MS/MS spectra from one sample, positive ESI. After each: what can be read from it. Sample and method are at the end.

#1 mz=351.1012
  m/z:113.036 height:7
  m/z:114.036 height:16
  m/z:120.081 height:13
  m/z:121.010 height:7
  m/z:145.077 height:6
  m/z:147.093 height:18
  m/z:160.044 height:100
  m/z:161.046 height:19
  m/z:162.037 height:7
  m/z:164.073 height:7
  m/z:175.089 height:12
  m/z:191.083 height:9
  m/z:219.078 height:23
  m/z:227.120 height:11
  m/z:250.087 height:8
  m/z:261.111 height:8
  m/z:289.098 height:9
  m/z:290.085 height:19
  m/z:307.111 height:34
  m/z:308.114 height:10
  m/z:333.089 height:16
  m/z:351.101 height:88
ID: Ion C16H19N2O5S+, likely [M+H]+ of C16H18N2O5S; structure open. Estimated probability 0.95. RT 2.0 min.
Peak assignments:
  114.036 = C5H8NS+
  120.081 = C8H10N+
  121.010 = C7H5S+
  145.077 = C9H9N2+
  160.044 = C6H10NO2S+
  162.037 = C9H8NS+
  164.073 = C6H14NO2S+
  250.087 = C16H12NO2+
  261.111 = C15H17O4+ loss of CH2N2OS
  290.085 = C15H16NO3S+ loss of CH3NO2
  307.111 = C15H19N2O3S+ loss of CO2
  333.089 = C16H17N2O4S+ loss of H2O
  351.101 = precursor
Candidates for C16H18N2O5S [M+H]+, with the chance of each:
  CC1(C)SC2C(NC(=O)C(O)c3ccccc3)C(=O)N2C1C(=O)O 0.10
  not listed 0.90

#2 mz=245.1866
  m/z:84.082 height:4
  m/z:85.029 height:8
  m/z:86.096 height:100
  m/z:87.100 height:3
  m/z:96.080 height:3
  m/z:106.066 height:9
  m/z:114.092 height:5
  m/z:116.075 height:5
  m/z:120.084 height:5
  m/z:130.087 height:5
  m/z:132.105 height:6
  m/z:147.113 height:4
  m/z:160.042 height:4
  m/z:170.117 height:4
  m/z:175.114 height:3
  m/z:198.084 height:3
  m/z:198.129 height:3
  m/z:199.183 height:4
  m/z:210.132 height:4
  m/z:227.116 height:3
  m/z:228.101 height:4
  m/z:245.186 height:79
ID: Ion C12H25N2O3+, likely [M+H]+ of C12H24N2O3; structure open. Estimated probability 0.93. RT 2.1 min.
Peak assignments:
  85.029 = C4H5O2+
  86.096 = C5H12N+
  106.066 = C7H8N+
  114.092 = C6H12NO+
  130.087 = C6H12NO2+
  147.113 = C6H15N2O2+ loss of C6H10O
  170.117 = C9H16NO2+ loss of C3H9NO
  245.186 = precursor
Candidates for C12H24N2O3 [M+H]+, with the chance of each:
  Leucylleucine, CC(C)CC(N)C(=O)NC(CC(C)C)C(=O)O 0.25
  H-Leu-Ile-OH, CCC(C)C(NC(=O)C(N)CC(C)C)C(=O)O 0.08
  H-Ile-Leu-OH, CCC(C)C(N)C(=O)NC(CC(C)C)C(=O)O 0.04
  not listed 0.63

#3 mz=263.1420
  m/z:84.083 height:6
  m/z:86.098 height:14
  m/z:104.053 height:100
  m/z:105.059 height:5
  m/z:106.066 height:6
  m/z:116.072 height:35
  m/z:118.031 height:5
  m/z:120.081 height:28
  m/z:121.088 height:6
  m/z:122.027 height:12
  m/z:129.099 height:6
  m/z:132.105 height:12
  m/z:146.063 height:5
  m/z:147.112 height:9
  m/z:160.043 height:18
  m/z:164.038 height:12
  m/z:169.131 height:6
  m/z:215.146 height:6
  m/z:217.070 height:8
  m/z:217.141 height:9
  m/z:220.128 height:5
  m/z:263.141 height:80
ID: Ion C11H23N2O3S+, likely [M+H]+ of C11H22N2O3S; structure open. Likely class: Carboxylic acids and derivatives. Estimated probability 0.96. RT 2.1 min.
Peak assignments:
  104.053 = C4H10NS+
  116.072 = C5H10NO2+
  120.081 = C8H10N+
  122.027 = C3H8NO2S+
  146.063 = C6H12NOS+
  160.043 = C6H10NO2S+
  164.038 = C5H10NO3S+ loss of C6H13N
  263.141 = precursor
Candidates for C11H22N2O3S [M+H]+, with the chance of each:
  methionylisoleucine, CCC(C)C(NC(=O)C(N)CCSC)C(=O)O 0.38
  Met-Leu, CSCCC(N)C(=O)NC(CC(C)C)C(=O)O 0.04
  not listed 0.58

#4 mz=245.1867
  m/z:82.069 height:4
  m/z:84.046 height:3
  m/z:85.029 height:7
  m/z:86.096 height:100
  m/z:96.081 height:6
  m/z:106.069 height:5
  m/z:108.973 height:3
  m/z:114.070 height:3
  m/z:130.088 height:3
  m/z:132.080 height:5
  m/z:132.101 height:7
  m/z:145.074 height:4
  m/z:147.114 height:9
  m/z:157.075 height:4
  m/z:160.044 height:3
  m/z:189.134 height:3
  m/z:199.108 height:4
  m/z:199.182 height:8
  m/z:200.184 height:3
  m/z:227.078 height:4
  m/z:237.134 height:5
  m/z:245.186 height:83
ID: Ion C12H25N2O3+, likely [M+H]+ of C12H24N2O3; structure open. Estimated probability 0.91. RT 2.1 min.
Peak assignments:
  85.029 = C4H5O2+
  86.096 = C5H12N+
  96.081 = C6H10N+
  132.080 = C9H10N+
  132.101 = C6H14NO2+
  147.114 = C6H15N2O2+ loss of C6H10O
  199.182 = C11H23N2O+ loss of CH2O2
  245.186 = precursor
Candidates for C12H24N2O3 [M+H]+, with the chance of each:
  Leucylleucine, CC(C)CC(N)C(=O)NC(CC(C)C)C(=O)O 0.25
  H-Leu-Ile-OH, CCC(C)C(NC(=O)C(N)CC(C)C)C(=O)O 0.13
  H-Ile-Leu-OH, CCC(C)C(N)C(=O)NC(CC(C)C)C(=O)O 0.05
  Isoleucylisoleucine, CCC(C)C(N)C(=O)NC(C(=O)O)C(C)CC 0.04
  not listed 0.53

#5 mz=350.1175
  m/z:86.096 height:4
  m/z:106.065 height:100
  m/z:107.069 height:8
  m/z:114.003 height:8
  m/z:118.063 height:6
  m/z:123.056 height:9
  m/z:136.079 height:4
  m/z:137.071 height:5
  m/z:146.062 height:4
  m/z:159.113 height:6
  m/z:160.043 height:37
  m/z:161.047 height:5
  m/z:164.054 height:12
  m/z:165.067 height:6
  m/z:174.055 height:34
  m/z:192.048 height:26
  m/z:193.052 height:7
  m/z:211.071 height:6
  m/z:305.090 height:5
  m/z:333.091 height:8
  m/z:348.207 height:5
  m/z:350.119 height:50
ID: C16H19N3O4S, [M+H]+: Ampicillin or an isomer (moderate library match). CC1(C)SC2C(NC(=O)C(N)c3ccccc3)C(=O)N2C1C(=O)O. RT 2.2 min.
Peak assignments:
  106.065 = C7H8N+
  160.043 = C6H10NO2S+
  164.054 = C9H10NS+
  174.055 = C10H8NO2+
  192.048 = C10H10NOS+
  211.071 = C9H11N2O4+
  333.091 = C16H17N2O4S+ loss of NH3
  350.119 = precursor

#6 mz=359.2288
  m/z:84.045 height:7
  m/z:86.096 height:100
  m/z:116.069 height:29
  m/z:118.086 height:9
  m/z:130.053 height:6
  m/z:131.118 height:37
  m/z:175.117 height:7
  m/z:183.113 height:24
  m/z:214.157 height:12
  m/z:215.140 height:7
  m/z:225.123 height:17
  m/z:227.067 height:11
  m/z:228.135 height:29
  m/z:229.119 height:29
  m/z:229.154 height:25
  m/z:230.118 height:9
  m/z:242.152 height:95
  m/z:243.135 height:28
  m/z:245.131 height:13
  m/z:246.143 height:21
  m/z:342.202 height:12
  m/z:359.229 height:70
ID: Ion C16H31N4O5+, likely [M+H]+ of C16H30N4O5; structure open. Estimated probability 0.94. RT 2.3 min.
Peak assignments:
  84.045 = C4H6NO+
  86.096 = C5H12N+
  118.086 = C5H12NO2+
  131.118 = C6H15N2O+
  183.113 = C9H15N2O2+
  215.140 = C10H19N2O3+
  225.123 = C11H17N2O3+
  228.135 = C10H18N3O3+
  229.119 = C10H17N2O4+
  229.154 = C11H21N2O3+
  230.118 = C14H16NO2+
  243.135 = C11H19N2O4+
  342.202 = C16H28N3O5+ loss of NH3
  359.229 = precursor
Candidates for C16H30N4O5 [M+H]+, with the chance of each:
  Ile-Gln-Val, CCC(C)C(N)C(=O)NC(CCC(N)=O)C(=O)NC(C(=O)O)C(C)C 0.18
  Leu-Gln-Val, CC(C)CC(N)C(=O)NC(CCC(N)=O)C(=O)NC(C(=O)O)C(C)C 0.11
  not listed 0.71

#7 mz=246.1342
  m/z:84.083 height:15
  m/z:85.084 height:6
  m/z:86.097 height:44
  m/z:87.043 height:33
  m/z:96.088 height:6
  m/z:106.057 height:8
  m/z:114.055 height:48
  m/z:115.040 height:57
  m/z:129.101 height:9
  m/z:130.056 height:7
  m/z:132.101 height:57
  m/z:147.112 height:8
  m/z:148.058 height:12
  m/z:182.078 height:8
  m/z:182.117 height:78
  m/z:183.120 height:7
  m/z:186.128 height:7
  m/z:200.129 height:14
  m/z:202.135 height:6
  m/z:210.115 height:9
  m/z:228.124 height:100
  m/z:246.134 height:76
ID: Ion C11H20NO5+, likely [M+H]+ of C11H19NO5; structure open. Likely class: Carboxylic acids and derivatives. Estimated probability 0.96. RT 2.7 min.
Peak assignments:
  86.097 = C5H12N+
  87.043 = C4H7O2+
  114.055 = C5H8NO2+
  115.040 = C5H7O3+
  182.117 = C10H16NO2+ loss of CH2O2 + H2O
  200.129 = C10H18NO3+ loss of CH2O2
  228.124 = C11H18NO4+ loss of H2O
  246.134 = precursor
Candidates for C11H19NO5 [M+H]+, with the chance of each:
  2-(4-carboxybutanoylamino)-3-methylpentanoic acid, CCC(C)C(NC(=O)CCCC(=O)O)C(=O)O 0.10
  2-(4-carboxybutanoylamino)-4-methylpentanoic acid, CC(C)CC(NC(=O)CCCC(=O)O)C(=O)O 0.06
  not listed 0.84

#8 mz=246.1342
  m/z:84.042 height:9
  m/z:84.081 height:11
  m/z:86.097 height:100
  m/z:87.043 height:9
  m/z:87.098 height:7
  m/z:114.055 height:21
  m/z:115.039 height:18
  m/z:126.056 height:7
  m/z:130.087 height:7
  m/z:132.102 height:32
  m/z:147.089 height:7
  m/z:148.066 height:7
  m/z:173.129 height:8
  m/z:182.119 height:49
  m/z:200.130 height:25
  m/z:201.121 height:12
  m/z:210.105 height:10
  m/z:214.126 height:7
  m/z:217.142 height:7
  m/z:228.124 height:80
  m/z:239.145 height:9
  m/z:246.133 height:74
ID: Ion C11H20NO5+, likely [M+H]+ of C11H19NO5; structure open. Likely class: Carboxylic acids and derivatives. Estimated probability 0.95. RT 2.7 min.
Peak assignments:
  84.081 = C5H10N+
  86.097 = C5H12N+
  114.055 = C5H8NO2+
  115.039 = C5H7O3+
  130.087 = C6H12NO2+
  132.102 = C6H14NO2+
  228.124 = C11H18NO4+ loss of H2O
  246.133 = precursor
Candidates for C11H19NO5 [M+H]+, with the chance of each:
  2-(4-carboxybutanoylamino)-3-methylpentanoic acid, CCC(C)C(NC(=O)CCCC(=O)O)C(=O)O 0.10
  2-(4-carboxybutanoylamino)-4-methylpentanoic acid, CC(C)CC(NC(=O)CCCC(=O)O)C(=O)O 0.06
  not listed 0.84

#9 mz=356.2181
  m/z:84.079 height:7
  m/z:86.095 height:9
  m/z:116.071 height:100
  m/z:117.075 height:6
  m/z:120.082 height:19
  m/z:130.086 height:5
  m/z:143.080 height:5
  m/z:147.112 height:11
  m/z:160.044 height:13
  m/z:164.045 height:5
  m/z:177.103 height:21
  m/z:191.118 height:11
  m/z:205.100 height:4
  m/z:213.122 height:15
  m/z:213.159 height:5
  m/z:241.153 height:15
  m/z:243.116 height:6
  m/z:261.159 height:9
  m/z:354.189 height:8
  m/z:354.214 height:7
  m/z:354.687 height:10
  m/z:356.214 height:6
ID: Ion C17H30N3O5+, likely [M+H]+ of C17H29N3O5; structure open. Likely class: Carboxylic acids and derivatives. Estimated probability 0.93. RT 3.1 min.
Peak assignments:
  116.071 = C5H10NO2+
  130.086 = C6H12NO2+
  147.112 = C6H15N2O2+
  164.045 = C7H6N3O2+
  177.103 = C10H13N2O+
  191.118 = C11H15N2O+
  213.159 = C11H21N2O2+
  241.153 = C12H21N2O3+
  261.159 = C15H21N2O2+ loss of C2H9NO3

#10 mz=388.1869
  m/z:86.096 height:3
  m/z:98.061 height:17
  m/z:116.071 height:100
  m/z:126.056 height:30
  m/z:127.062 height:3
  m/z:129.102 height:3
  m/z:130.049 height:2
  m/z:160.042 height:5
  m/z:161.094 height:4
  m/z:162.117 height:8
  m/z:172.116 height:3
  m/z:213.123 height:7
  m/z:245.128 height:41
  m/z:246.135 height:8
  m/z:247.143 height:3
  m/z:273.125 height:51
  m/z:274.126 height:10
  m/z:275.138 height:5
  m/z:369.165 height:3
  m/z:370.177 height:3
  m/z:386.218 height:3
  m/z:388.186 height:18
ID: Ion C20H26N3O5+, likely [M+H]+ of C20H25N3O5; structure open. Estimated probability 0.96. RT 3.1 min.
Peak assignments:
  98.061 = C5H8NO+
  116.071 = C5H10NO2+
  126.056 = C6H8NO2+
  213.123 = C10H17N2O3+
  245.128 = C14H17N2O2+
  273.125 = C15H17N2O3+
  275.138 = C15H19N2O3+
  388.186 = precursor
Candidates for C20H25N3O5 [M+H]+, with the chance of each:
  O=CN1CCCC1C(=O)NC(Cc1ccccc1)C(=O)N1CCCC1C(=O)O (in silico) 0.20
  not listed 0.80

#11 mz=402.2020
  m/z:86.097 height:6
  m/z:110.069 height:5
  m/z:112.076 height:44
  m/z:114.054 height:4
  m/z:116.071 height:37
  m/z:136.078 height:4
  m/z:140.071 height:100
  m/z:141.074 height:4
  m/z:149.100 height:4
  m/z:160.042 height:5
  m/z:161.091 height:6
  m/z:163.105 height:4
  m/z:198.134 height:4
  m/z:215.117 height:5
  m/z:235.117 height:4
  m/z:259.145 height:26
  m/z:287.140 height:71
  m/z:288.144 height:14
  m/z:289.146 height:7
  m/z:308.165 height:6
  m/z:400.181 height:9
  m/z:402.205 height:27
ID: Ion C21H28N3O5+, likely [M+H]+ of C21H27N3O5; structure open. Estimated probability 0.95. RT 3.2 min.
Peak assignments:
  86.097 = C5H12N+
  112.076 = C6H10NO+
  116.071 = C5H10NO2+
  140.071 = C7H10NO2+
  161.091 = C6H13N2O3+
  259.145 = C15H19N2O2+
  287.140 = C16H19N2O3+
  308.165 = C20H22NO2+ loss of CH6N2O3
  402.205 = precursor
Candidates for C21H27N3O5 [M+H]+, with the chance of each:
  CC(=O)N1CCCC1C(=O)NC(Cc1ccccc1)C(=O)N1CCCC1C(=O)O (in silico) 0.23
  not listed 0.77

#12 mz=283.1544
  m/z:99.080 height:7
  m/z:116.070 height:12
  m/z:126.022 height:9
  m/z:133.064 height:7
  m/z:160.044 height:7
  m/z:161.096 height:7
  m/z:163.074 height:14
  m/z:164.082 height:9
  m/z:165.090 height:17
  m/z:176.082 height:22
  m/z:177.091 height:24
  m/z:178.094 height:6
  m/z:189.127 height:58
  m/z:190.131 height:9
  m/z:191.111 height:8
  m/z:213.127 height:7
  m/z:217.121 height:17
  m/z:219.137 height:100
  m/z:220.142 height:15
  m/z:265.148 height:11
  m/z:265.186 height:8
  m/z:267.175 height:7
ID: The ion is C15H23O5+. Estimated probability 0.91. RT 3.3 min.
Peak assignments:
  99.080 = C6H11O+
  133.064 = C9H9O+
  161.096 = C11H13O+
  165.090 = C10H13O2+
  177.091 = C11H13O2+
  189.127 = C13H17O+ loss of C2H6O4
  219.137 = C14H19O2+ loss of CH2O2 + H2O

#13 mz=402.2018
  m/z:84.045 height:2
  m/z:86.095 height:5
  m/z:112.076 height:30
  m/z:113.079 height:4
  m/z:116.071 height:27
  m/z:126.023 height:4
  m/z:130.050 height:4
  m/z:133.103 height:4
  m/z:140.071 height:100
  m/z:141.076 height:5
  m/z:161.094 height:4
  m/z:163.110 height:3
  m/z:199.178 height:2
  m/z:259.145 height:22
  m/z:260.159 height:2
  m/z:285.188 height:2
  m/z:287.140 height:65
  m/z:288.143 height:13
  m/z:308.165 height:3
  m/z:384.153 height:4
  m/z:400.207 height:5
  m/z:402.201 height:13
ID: Ion C21H28N3O5+, likely [M+H]+ of C21H27N3O5; structure open. Estimated probability 0.96. RT 3.3 min.
Peak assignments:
  86.095 = C5H12N+
  112.076 = C6H10NO+
  116.071 = C5H10NO2+
  130.050 = C5H8NO3+
  140.071 = C7H10NO2+
  259.145 = C15H19N2O2+
  287.140 = C16H19N2O3+
  402.201 = precursor
Candidates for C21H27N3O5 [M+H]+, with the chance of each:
  CC(=O)N1CCCC1C(=O)NC(Cc1ccccc1)C(=O)N1CCCC1C(=O)O (in silico) 0.23
  not listed 0.77

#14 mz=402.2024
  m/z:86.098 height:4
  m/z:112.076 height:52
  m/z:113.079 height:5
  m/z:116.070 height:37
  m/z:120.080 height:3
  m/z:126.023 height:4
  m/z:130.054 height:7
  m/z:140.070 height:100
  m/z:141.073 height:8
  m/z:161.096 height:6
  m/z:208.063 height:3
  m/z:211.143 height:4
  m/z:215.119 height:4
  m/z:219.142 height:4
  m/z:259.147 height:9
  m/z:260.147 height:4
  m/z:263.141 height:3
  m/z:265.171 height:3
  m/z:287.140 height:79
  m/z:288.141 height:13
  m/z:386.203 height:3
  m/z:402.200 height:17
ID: Ion C21H28N3O5+, likely [M+H]+ of C21H27N3O5; structure open. Estimated probability 0.96. RT 3.3 min.
Peak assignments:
  112.076 = C6H10NO+
  116.070 = C5H10NO2+
  140.070 = C7H10NO2+
  161.096 = C11H13O+
  259.147 = C20H19+
  287.140 = C16H19N2O3+
  402.200 = precursor
Candidates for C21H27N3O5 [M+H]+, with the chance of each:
  CC(=O)N1CCCC1C(=O)NC(Cc1ccccc1)C(=O)N1CCCC1C(=O)O (in silico) 0.23
  not listed 0.77

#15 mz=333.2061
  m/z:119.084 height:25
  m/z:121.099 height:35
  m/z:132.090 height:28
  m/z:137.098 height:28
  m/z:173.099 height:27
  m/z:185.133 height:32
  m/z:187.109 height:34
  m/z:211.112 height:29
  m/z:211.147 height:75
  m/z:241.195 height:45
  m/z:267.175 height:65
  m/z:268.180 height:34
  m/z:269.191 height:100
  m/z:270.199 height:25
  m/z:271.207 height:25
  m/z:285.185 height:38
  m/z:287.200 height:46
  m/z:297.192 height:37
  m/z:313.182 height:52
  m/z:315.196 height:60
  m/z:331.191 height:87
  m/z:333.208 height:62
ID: Formula C20H28O4 ([M+H]+), rings plus double bonds: 7. No structure assigned. RT 3.3 min.
Peak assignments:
  185.133 = C14H17+
  211.147 = C16H19+
  241.195 = C18H25+ loss of C2H4O4
  267.175 = C19H23O+ loss of CH6O3
  269.191 = C19H25O+ loss of CH2O2 + H2O
  270.199 = C19H26O+•
  271.207 = C19H27O+ loss of CH2O3
  285.185 = C19H25O2+ loss of CH4O2
  287.200 = C19H27O2+ loss of CH2O2
  315.196 = C20H27O3+ loss of H2O
  333.208 = precursor

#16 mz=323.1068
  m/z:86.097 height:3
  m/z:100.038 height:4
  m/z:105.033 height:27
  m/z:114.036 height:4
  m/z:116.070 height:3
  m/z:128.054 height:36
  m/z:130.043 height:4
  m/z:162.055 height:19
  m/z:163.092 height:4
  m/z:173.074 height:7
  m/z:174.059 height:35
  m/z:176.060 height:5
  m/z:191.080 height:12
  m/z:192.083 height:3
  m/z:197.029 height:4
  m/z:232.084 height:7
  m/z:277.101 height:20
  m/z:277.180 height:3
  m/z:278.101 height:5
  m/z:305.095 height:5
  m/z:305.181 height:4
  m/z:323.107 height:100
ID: The ion is C15H19N2O4S+. Likely class: Carboxylic acids and derivatives. Estimated probability 0.94. RT 3.5 min.
Peak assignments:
  86.097 = C5H12N+
  105.033 = C7H5O+
  114.036 = C5H8NS+
  116.070 = C5H10NO2+
  128.054 = C6H10NS+
  162.055 = C9H8NO2+
  173.074 = C7H13N2OS+
  174.059 = C7H12NO2S+
  197.029 = C12H7NS+•
  232.084 = C12H12N2O3+•
  277.101 = C14H17N2O2S+ loss of CH2O2
  305.095 = C15H17N2O3S+ loss of H2O
  323.107 = precursor

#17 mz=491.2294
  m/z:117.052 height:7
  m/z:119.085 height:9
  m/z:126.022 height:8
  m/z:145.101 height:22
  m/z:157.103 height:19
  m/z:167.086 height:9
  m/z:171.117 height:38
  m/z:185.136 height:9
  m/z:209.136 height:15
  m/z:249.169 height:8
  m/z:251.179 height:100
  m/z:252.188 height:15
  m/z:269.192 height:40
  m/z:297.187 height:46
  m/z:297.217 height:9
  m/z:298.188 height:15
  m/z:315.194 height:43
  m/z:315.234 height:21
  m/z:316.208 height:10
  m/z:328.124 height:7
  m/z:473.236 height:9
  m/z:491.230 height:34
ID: The ion is C26H35O9+. Estimated probability 0.99. RT 3.5 min.
Peak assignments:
  119.085 = C9H11+
  145.101 = C11H13+
  167.086 = C13H11+
  171.117 = C13H15+
  249.169 = C12H25O5+
  251.179 = C19H23+
  252.188 = C19H24+•
  269.192 = C19H25O+
  297.187 = C20H25O2+
  315.194 = C20H27O3+
  315.234 = C21H31O2+
  491.230 = precursor

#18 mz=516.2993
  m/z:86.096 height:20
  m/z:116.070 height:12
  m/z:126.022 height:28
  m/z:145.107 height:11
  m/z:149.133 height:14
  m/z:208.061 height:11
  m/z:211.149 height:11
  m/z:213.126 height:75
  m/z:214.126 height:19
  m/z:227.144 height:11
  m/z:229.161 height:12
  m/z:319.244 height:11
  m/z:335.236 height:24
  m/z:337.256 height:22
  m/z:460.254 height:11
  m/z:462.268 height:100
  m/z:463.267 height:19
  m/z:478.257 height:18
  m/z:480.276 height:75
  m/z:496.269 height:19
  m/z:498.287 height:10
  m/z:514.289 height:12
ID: The ion is C26H46NO7S+. Estimated probability 0.99. RT 3.5 min.
Peak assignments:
  86.096 = C5H12N+
  116.070 = C5H10NO2+
  126.022 = C2H8NO3S+
  149.133 = C11H17+
  208.061 = C10H10NO4+
  211.149 = C16H19+
  213.126 = C15H17O+
  214.126 = C11H20NOS+
  227.144 = C16H19O+
  229.161 = C13H25OS+
  335.236 = C24H31O+
  337.256 = C21H37OS+
  462.268 = C26H40NO4S+ loss of 3 H2O
  480.276 = C26H42NO5S+ loss of 2 H2O
  498.287 = C26H44NO6S+ loss of H2O
Candidates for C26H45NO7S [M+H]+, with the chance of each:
  taurohyocholic acid, CC(CCC(=O)NCCS(=O)(=O)O)C1CCC2C3C(O)C(O)C4CC(O)CCC4(C)C3CCC12C 0.10
  CC(CCC(=O)NCCS(=O)(=O)O)C1CCC2C3(O)CCC4CC(O)CCC4(C)C3CC(O)C12C 0.07
  not listed 0.83

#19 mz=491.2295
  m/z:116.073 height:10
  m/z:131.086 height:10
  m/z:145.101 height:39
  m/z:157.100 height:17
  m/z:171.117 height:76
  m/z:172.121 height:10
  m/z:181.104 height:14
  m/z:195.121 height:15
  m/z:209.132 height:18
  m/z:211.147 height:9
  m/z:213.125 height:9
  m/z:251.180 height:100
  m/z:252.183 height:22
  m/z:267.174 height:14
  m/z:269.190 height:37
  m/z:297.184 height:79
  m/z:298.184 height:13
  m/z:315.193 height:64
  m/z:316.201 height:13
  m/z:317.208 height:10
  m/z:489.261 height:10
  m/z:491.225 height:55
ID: The ion is C26H35O9+. Estimated probability 0.99. RT 3.5 min.
Peak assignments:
  131.086 = C10H11+
  145.101 = C11H13+
  171.117 = C13H15+
  209.132 = C16H17+
  211.147 = C16H19+
  251.180 = C19H23+
  267.174 = C19H23O+
  269.190 = C19H25O+
  297.184 = C20H25O2+
  491.225 = precursor

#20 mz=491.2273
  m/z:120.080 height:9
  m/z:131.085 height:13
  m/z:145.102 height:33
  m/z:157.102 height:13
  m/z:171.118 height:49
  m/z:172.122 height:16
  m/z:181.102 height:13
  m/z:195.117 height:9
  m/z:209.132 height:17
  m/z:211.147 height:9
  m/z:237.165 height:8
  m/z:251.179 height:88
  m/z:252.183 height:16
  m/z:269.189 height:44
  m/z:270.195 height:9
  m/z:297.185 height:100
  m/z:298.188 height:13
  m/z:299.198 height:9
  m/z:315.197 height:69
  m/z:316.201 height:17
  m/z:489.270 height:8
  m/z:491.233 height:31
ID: The ion is C26H35O9+. Estimated probability 0.99. RT 3.5 min.
Peak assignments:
  131.085 = C10H11+
  145.102 = C11H13+
  157.102 = C12H13+
  181.102 = C14H13+
  195.117 = C15H15+
  209.132 = C16H17+
  211.147 = C16H19+
  237.165 = C18H21+
  251.179 = C19H23+
  269.189 = C19H25O+
  297.185 = C20H25O2+
  315.197 = C20H27O3+
  491.233 = precursor

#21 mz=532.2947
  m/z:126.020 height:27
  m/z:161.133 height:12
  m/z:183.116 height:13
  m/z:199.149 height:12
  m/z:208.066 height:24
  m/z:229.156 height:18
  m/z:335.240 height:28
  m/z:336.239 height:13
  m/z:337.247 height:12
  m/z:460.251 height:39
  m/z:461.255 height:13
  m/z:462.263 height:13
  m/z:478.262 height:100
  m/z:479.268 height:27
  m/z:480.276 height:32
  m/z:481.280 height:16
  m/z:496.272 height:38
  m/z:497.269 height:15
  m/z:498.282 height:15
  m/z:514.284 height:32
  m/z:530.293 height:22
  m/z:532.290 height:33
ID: Ion C26H46NO8S+, likely [M+H]+ of C26H45NO8S; structure open. Likely class: Steroids and steroid derivatives. Estimated probability 0.94. RT 3.9 min.
Peak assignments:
  161.133 = C12H17+
  183.116 = C14H15+
  335.240 = C21H35OS+
  336.239 = C16H34NO6+
  460.251 = C26H38NO4S+ loss of H8O4
  478.262 = C26H40NO5S+ loss of 3 H2O
  479.268 = C23H43O8S+ loss of C3H3N
  481.280 = C26H41O8+ loss of H5NS
  496.272 = C26H42NO6S+ loss of 2 H2O
  514.284 = C26H44NO7S+ loss of H2O
  532.290 = precursor

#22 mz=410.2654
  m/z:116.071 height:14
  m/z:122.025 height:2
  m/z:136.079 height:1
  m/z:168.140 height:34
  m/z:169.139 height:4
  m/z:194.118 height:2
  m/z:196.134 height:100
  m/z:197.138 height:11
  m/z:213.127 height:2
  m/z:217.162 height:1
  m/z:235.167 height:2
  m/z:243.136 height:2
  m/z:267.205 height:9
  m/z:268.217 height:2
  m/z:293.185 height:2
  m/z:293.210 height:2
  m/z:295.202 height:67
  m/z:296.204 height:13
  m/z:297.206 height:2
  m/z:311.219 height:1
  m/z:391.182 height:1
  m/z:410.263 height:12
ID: Ion C21H36N3O5+, likely [M+H]+ of C21H35N3O5; structure open. Estimated probability 0.97. RT 4.2 min.
Peak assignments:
  116.071 = C5H10NO2+
  196.134 = C11H18NO2+
  267.205 = C15H27N2O2+
  295.202 = C16H27N2O3+
  410.263 = precursor

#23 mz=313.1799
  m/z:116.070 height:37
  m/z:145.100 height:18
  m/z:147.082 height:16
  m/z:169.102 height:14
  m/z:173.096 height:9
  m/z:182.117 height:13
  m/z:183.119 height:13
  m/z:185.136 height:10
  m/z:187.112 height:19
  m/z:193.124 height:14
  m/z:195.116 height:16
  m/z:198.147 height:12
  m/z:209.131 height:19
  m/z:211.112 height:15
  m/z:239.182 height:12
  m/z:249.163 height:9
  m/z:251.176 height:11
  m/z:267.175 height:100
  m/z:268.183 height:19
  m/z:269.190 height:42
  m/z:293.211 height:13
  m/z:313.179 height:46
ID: The ion is C20H25O3+. Estimated probability 0.99. RT 4.3 min.
Peak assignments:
  145.100 = C11H13+
  169.102 = C13H13+
  173.096 = C12H13O+
  187.112 = C13H15O+
  195.116 = C15H15+
  211.112 = C15H15O+
  249.163 = C19H21+ loss of CH2O2 + H2O
  267.175 = C19H23O+ loss of CH2O2
  268.183 = C19H24O+•
  269.190 = C19H25O+ loss of CO2
  313.179 = precursor

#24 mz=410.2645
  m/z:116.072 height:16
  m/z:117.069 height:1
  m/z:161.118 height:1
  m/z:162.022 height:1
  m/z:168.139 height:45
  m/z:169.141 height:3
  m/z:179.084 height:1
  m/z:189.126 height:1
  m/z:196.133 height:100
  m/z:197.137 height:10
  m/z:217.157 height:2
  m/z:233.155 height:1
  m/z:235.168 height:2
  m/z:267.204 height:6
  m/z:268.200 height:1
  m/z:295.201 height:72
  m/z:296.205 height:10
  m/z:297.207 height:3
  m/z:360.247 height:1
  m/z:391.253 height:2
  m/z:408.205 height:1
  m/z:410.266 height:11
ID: Ion C21H36N3O5+, likely [M+H]+ of C21H35N3O5; structure open. Estimated probability 0.98. RT 4.3 min.
Peak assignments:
  168.139 = C10H18NO+
  196.133 = C11H18NO2+
  295.201 = C16H27N2O3+
  410.266 = precursor

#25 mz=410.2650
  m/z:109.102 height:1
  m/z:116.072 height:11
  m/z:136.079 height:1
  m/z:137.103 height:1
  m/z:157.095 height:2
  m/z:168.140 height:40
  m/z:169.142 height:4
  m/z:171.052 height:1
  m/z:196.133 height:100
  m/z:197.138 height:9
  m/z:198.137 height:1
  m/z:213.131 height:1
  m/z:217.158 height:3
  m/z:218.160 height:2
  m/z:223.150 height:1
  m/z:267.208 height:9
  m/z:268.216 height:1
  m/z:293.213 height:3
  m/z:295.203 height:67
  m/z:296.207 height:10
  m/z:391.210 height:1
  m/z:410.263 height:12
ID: Ion C21H36N3O5+, likely [M+H]+ of C21H35N3O5; structure open. Likely class: Carboxylic acids and derivatives. Estimated probability 0.97. RT 4.3 min.
Peak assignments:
  116.072 = C5H10NO2+
  196.133 = C11H18NO2+
  267.208 = C15H27N2O2+
  295.203 = C16H27N2O3+
  410.263 = precursor

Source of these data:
Species: Mus musculus
Instrument: maXis
Preparation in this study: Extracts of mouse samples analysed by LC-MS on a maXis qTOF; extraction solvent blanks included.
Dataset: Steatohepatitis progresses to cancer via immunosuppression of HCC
Tags: HCC, NAFLD, NASH
